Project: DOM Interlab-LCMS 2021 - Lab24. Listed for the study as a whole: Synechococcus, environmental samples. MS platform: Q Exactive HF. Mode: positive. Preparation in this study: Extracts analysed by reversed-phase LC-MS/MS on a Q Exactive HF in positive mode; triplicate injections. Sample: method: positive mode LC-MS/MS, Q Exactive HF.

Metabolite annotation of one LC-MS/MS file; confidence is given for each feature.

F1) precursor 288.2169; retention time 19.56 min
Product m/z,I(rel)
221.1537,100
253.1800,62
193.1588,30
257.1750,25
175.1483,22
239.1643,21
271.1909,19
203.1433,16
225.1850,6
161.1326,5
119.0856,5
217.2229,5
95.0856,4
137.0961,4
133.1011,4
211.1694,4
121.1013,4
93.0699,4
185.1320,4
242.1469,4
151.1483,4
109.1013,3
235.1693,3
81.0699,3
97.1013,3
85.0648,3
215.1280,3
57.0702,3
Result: Ion formula C15H30NO4+; adduct and structure open.
Peaks: m/z 271.1909 C15H27O4+ (NH3 lost); m/z 257.1750 C14H25O4+ (CH5N lost); m/z 253.1800 C15H25O3+ (H2O + NH3 lost); m/z 239.1643 C14H23O3+ (CH7NO lost); m/z 225.1850 C14H25O2+ (CH5NO2 lost); m/z 221.1537 C14H21O2+ (CH9NO2 lost); m/z 211.1694 C13H23O2+ (C2H7NO2 lost); m/z 203.1433 C14H19O+ (CH11NO3 lost); m/z 193.1588 C13H21O+ (C2H9NO3 lost); m/z 175.1483 C13H19+ (C2H11NO4 lost); m/z 161.1326 C12H17+ (C3H13NO4 lost); m/z 137.0961 C9H13O+ (C6H17NO3 lost); m/z 133.1011 C10H13+ (C5H17NO4 lost); m/z 119.0856 C9H11+ (C6H19NO4 lost); m/z 95.0856 C7H11+ (C8H19NO4 lost)

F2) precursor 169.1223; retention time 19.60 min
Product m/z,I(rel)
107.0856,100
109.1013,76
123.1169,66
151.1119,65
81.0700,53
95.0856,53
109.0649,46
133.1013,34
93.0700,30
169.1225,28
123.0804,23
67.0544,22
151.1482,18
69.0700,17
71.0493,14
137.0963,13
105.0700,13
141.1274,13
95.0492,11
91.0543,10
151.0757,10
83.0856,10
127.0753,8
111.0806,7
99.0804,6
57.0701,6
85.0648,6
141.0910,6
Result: Ion formula C10H17O2+; adduct and structure open.
Peaks: m/z 169.1225 C10H17O2+ (precursor); m/z 151.1119 C10H15O+ (H2O lost); m/z 141.1274 C9H17O+ (CO lost); m/z 141.0910 C8H13O2+ (C2H4 lost); m/z 137.0963 C9H13O+ (CH4O lost); m/z 133.1013 C10H13+ (2 H2O lost); m/z 127.0753 C7H11O2+ (C3H6 lost); m/z 123.1169 C9H15+ (CH2O2 lost); m/z 123.0804 C8H11O+ (C2H6O lost); m/z 111.0806 C7H11O+ (C3H6O lost); m/z 109.1013 C8H13+ (C2H4O2 lost); m/z 109.0649 C7H9O+ (C3H8O lost); m/z 107.0856 C8H11+ (C2H6O2 lost); m/z 105.0700 C8H9+ (C2H8O2 lost); m/z 99.0804 C6H11O+ (C4H6O lost); m/z 95.0856 C7H11+ (C3H6O2 lost); m/z 95.0492 C6H7O+ (C4H10O lost); m/z 93.0700 C7H9+ (C3H8O2 lost); m/z 91.0543 C7H7+ (C3H10O2 lost); m/z 85.0648 C5H9O+ (C5H8O lost); m/z 83.0856 C6H11+ (C4H6O2 lost); m/z 81.0700 C6H9+ (C4H8O2 lost); m/z 71.0493 C4H7O+ (C6H10O lost); m/z 69.0700 C5H9+ (C5H8O2 lost); m/z 67.0544 C5H7+ (C5H10O2 lost); m/z 57.0701 C4H9+ (C6H8O2 lost)

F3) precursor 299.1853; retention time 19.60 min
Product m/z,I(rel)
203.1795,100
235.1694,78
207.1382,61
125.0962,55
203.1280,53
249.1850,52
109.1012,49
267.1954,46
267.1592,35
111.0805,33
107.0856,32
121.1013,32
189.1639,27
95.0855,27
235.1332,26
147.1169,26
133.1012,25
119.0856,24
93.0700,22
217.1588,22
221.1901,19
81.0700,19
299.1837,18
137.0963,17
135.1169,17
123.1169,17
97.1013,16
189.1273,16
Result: Tentative composition C16H27O5+.
Peaks: m/z 299.1837 C16H27O5+ (precursor); m/z 267.1592 C15H23O4+ (CH4O lost); m/z 235.1694 C15H23O2+ (CH2O2 + H2O lost); m/z 235.1332 C14H19O3+ (C2H8O2 lost); m/z 221.1901 C15H25O+ (CH2O4 lost); m/z 217.1588 C15H21O+ (CH6O4 lost); m/z 207.1382 C13H19O2+ (C3H8O3 lost); m/z 203.1795 C15H23+ (CH4O5 lost); m/z 203.1280 C10H19O4+ (C6H8O lost); m/z 189.1639 C14H21+ (C2H6O5 lost); m/z 189.1273 C13H17O+ (C3H10O4 lost); m/z 147.1169 C11H15+ (C5H12O5 lost); m/z 137.0963 C9H13O+ (C7H14O4 lost); m/z 135.1169 C10H15+ (C6H12O5 lost); m/z 133.1012 C10H13+ (C6H14O5 lost); m/z 125.0962 C8H13O+ (C8H14O4 lost); m/z 123.1169 C9H15+ (C7H12O5 lost); m/z 121.1013 C9H13+ (C7H14O5 lost); m/z 119.0856 C9H11+ (C7H16O5 lost); m/z 111.0805 C7H11O+ (C9H16O4 lost); m/z 109.1012 C8H13+ (C8H14O5 lost); m/z 107.0856 C8H11+ (C8H16O5 lost); m/z 97.1013 C7H13+; m/z 95.0855 C7H11+; m/z 93.0700 C7H9+; m/z 81.0700 C6H9+
